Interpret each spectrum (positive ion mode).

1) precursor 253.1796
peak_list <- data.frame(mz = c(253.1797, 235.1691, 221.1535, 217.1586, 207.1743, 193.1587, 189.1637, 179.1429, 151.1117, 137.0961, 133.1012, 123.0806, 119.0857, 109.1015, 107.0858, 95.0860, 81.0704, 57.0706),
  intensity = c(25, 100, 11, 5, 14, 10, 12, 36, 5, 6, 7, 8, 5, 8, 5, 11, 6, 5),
  ann = c("precursor", "C15H23O2+", "C14H21O2+", "C15H21O+", "C14H23O+", "C13H21O+", "C14H21+", "C12H19O+", "C10H15O+", "C9H13O+", "C10H13+", "C8H11O+", "C9H11+", "C8H13+", "C8H11+", "C7H11+", "C6H9+", "C4H9+"))
Call: Ion formula C15H25O3+; adduct and structure open. Estimated probability 1.00. Retention 9.6 min.

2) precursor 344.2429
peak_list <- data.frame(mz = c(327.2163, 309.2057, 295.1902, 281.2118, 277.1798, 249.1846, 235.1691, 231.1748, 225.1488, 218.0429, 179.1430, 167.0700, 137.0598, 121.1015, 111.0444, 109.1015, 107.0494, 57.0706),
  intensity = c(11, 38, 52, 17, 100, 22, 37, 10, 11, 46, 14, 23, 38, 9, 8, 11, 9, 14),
  ann = c("C18H31O5+", "C18H29O4+", "C17H27O4+", "C17H29O3+", "C17H25O3+", "C16H25O2+", "C15H23O2+", "C16H23O+", "C13H21O3+", NA, "C12H19O+", "C9H11O3+", "C8H9O2+", "C9H13+", "C6H7O2+", "C8H13+", "C7H7O+", "C4H9+"))
Call: Likely formula C18H30O5 ([M+NH4]+, ion C18H34NO5+). Estimated probability 0.97. Retention 9.6 min.

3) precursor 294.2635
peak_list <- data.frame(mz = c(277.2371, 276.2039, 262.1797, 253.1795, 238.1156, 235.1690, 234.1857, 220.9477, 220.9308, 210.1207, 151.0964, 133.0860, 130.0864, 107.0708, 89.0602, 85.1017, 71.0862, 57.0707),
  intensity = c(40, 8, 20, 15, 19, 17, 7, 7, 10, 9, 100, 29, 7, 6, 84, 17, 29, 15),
  ann = c("C15H33O4+", NA, NA, NA, NA, NA, NA, NA, NA, NA, "C6H15O4+", NA, NA, "C4H11O3+", NA, "C6H13+", "C5H11+", "C4H9+"))
Call: Likely formula C15H32O4 ([M+NH4]+, ion C15H36NO4+). Estimated probability 0.95. Retention 9.6 min.
Structure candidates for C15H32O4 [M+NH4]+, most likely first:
  2-[2-(2-nonoxyethoxy)ethoxy]ethanol, CCCCCCCCCOCCOCCOCCO, p=52%
  2-[2-[2-(7-methyloctoxy)ethoxy]ethoxy]ethanol, CC(C)CCCCCCOCCOCCOCCO, p=3%
  none of these, p=45%

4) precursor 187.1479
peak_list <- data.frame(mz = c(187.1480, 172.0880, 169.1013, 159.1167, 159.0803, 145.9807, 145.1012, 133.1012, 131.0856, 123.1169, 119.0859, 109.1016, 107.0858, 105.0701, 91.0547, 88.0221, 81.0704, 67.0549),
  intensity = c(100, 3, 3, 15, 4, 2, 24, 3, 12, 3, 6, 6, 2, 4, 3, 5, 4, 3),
  ann = c("precursor", NA, NA, "C12H15+", NA, NA, "C11H13+", "C10H13+", "C10H11+", "C9H15+", "C9H11+", "C8H13+", "C8H11+", "C8H9+", "C7H7+", NA, "C6H9+", "C5H7+"))
Call: Ion formula C14H19+; adduct and structure open. Estimated probability 1.00. Retention 9.6 min.

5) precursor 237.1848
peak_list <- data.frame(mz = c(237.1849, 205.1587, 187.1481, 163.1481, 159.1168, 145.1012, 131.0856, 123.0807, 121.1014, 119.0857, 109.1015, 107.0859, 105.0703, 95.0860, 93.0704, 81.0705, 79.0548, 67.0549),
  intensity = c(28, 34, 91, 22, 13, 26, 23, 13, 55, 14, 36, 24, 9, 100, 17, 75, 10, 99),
  ann = c("precursor", "C14H21O+", "C14H19+", "C12H19+", "C12H15+", NA, NA, "C8H11O+", "C9H13+", "C9H11+", "C8H13+", "C8H11+", "C8H9+", "C7H11+", "C7H9+", "C6H9+", "C6H7+", "C5H7+"))
Call: Ion formula C15H25O2+; adduct and structure open. Estimated probability 1.00. Retention 9.6 min.

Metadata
Source given for the study: environmental samples
Sample metadata: method: laboratory 8; extract: PPL solid-phase extraction; material: algae extract 5% in marine DOM
Title: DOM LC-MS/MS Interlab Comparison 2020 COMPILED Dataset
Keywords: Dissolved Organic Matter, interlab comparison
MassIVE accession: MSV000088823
